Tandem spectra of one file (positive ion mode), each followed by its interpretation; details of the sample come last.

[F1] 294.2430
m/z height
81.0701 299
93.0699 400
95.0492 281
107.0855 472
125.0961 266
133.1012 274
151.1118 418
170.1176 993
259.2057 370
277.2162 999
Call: The ion is C18H32NO2+. Confidence 0.98. Eluted at 10.1 min.
Annotated peaks: 277.2162 C18H29O2+ (NH3 lost) | 259.2057 C18H27O+ (H2O + NH3 lost) | 170.1176 C9H16NO2+ (C9H16 lost) | 151.1118 C10H15O+ (C8H17NO lost) | 133.1012 C10H13+ (C8H19NO2 lost) | 125.0961 C8H13O+ (C10H19NO lost) | 107.0855 C8H11+ (C10H21NO2 lost) | 95.0492 C6H7O+ (C12H25NO lost) | 93.0699 C7H9+ | 81.0701 C6H9+

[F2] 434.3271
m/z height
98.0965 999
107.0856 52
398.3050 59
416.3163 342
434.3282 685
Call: The ion is C26H44NO4+. Class: Steroids and steroid derivatives. Confidence 1.00. Eluted at 10.0 min.
Annotated peaks: 434.3282 C26H44NO4+ precursor | 416.3163 C26H42NO3+ (H2O lost) | 398.3050 C26H40NO2+ (2 H2O lost) | 107.0856 C8H11+ | 98.0965 C6H12N+

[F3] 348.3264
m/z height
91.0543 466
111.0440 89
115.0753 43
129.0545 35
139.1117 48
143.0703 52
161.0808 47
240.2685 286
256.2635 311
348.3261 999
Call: The ion is C23H42NO+. Class: Benzene and substituted derivatives. Confidence 1.00. Eluted at 10.2 min.
Annotated peaks: 348.3261 C23H42NO+ precursor | 256.2635 C16H34NO+ (C7H8 lost) | 240.2685 C16H34N+ (C7H8O lost) | 139.1117 C9H15O+ | 91.0543 C7H7+

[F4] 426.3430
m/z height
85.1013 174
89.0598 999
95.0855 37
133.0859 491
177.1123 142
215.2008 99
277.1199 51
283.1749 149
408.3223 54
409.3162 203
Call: Likely formula C21H44O7 ([M+NH4]+, ion C21H48NO7+). Class: Organooxygen compounds. Confidence 0.99. Eluted at 10.0 min.
Candidates for C21H44O7 [M+NH4]+, with the chance of each: CCCCCCCCCOCCOCCOCCOCCOCCOCCO 49% | none of these 51%
Annotated peaks: 409.3162 C21H45O7+ (NH3 lost) | 283.1749 C12H27O7+ (C9H21N lost) | 215.2008 C13H27O2+ | 177.1123 C8H17O4+ | 133.0859 C6H13O3+ | 89.0598 C4H9O2+ | 85.1013 C6H13+

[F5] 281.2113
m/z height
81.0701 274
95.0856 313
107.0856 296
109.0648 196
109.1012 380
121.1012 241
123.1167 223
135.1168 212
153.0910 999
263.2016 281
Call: The ion is C17H29O3+. Confidence 0.99. Eluted at 10.2 min.
Annotated peaks: 153.0910 C9H13O2+ (C8H16O lost) | 135.1168 C10H15+ (C7H14O3 lost) | 123.1167 C9H15+ (C8H14O3 lost) | 121.1012 C9H13+ (C8H16O3 lost) | 109.1012 C8H13+ (C9H16O3 lost) | 109.0648 C7H9O+ (C10H20O2 lost) | 107.0856 C8H11+ (C9H18O3 lost) | 95.0856 C7H11+ (C10H18O3 lost) | 81.0701 C6H9+

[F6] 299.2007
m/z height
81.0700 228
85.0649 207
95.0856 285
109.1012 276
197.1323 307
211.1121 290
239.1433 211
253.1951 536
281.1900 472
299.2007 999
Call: The ion is C20H27O2+. Confidence 1.00. Eluted at 10.2 min.
Annotated peaks: 299.2007 C20H27O2+ precursor | 281.1900 C20H25O+ (H2O lost) | 253.1951 C19H25+ (CH2O2 lost) | 239.1433 C17H19O+ (C3H8O lost) | 211.1121 C15H15O+ (C5H12O lost) | 197.1323 C15H17+ (C5H10O2 lost) | 109.1012 C8H13+ (C12H14O2 lost) | 95.0856 C7H11+ | 85.0649 C5H9O+ | 81.0700 C6H9+

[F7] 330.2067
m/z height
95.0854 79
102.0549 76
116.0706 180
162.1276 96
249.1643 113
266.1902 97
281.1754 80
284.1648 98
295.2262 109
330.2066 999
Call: The ion is C20H28NO3+. Confidence 1.00. Eluted at 10.1 min.
Annotated peaks: 330.2066 C20H28NO3+ precursor | 284.1648 C18H22NO2+ (C2H6O lost) | 266.1902 C19H24N+ (CH2O2 + H2O lost) | 249.1643 C19H21+ (CH7NO3 lost) | 162.1276 C11H16N+ (C9H12O3 lost) | 116.0706 C5H10NO2+ | 102.0549 C4H8NO2+ | 95.0854 C7H11+

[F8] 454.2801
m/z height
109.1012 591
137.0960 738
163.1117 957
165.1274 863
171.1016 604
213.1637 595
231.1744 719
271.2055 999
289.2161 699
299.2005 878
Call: Likely formula C24H36O7 ([M+NH4]+, ion C24H40NO7+). Confidence 0.99. Eluted at 10.2 min.
Annotated peaks: 289.2161 C19H29O2+ (C5H11NO5 lost) | 271.2055 C19H27O+ (C5H13NO6 lost) | 231.1744 C16H23O+ | 213.1637 C16H21+ | 171.1016 C9H15O3+ | 165.1274 C11H17O+ | 163.1117 C11H15O+ | 137.0960 C9H13O+ | 109.1012 C8H13+

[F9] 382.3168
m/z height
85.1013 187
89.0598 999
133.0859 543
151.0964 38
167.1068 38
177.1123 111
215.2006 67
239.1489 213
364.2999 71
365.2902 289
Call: Likely formula C19H40O6 ([M+NH4]+, ion C19H44NO6+). Confidence 0.96. Eluted at 10.0 min.
Candidates for C19H40O6 [M+NH4]+, with the chance of each: 3,6,9,12,15-Pentaoxatetracosan-1-ol, CCCCCCCCCOCCOCCOCCOCCOCCO 18% | none of these 82%
Annotated peaks: 365.2902 C19H41O6+ (NH3 lost) | 239.1489 C10H23O6+ (C9H21N lost) | 177.1123 C8H17O4+ | 133.0859 C6H13O3+ | 89.0598 C4H9O2+ | 85.1013 C6H13+

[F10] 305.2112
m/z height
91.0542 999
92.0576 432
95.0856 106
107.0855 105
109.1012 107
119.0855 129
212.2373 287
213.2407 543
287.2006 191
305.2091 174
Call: The ion is C19H29O3+. Confidence 1.00. Eluted at 10.2 min.
Annotated peaks: 305.2091 C19H29O3+ precursor | 287.2006 C19H27O2+ (H2O lost) | 119.0855 C9H11+ (C10H18O3 lost) | 109.1012 C8H13+ (C11H16O3 lost) | 107.0855 C8H11+ (C11H18O3 lost) | 95.0856 C7H11+ | 91.0542 C7H7+

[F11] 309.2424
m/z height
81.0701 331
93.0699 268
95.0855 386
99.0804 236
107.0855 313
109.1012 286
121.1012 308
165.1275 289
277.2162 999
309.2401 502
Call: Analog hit: FA 18:3;O | [M+H]+ | delta +14.0157 | +CH2. So [M+H]+ of C19H32O3. The formula is firmer than the structure. Eluted at 10.1 min.
Annotated peaks: 309.2401 C19H33O3+ precursor | 277.2162 C18H29O2+ (CH4O lost) | 165.1275 C11H17O+ (C8H16O2 lost) | 121.1012 C9H13+ (C10H20O3 lost) | 109.1012 C8H13+ | 107.0855 C8H11+ | 99.0804 C6H11O+ | 95.0855 C7H11+ | 93.0699 C7H9+ | 81.0701 C6H9+

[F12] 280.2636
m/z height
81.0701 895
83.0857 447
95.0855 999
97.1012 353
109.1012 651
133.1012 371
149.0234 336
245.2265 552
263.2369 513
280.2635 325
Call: The ion is C18H34NO+. Confidence 0.99. Eluted at 10.1 min.
Annotated peaks: 280.2635 C18H34NO+ precursor | 263.2369 C18H31O+ (NH3 lost) | 245.2265 C18H29+ (H2O + NH3 lost) | 133.1012 C10H13+ (C8H21NO lost) | 109.1012 C8H13+ (C10H21NO lost) | 97.1012 C7H13+ (C11H21NO lost) | 95.0855 C7H11+ (C11H23NO lost) | 83.0857 C6H11+ (C12H23NO lost) | 81.0701 C6H9+ (C12H25NO lost)

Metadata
Source given for the study: environmental samples
Instrument: Q Exactive
Preparation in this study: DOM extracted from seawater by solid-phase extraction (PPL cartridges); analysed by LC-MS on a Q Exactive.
This injection: method: Q Exactive LC-MS; setting: coral reef; extract: solid-phase extraction (PPL); material: coral reef seawater dissolved organic matter
Dataset: DOM - Curacao Coral Reef
MassIVE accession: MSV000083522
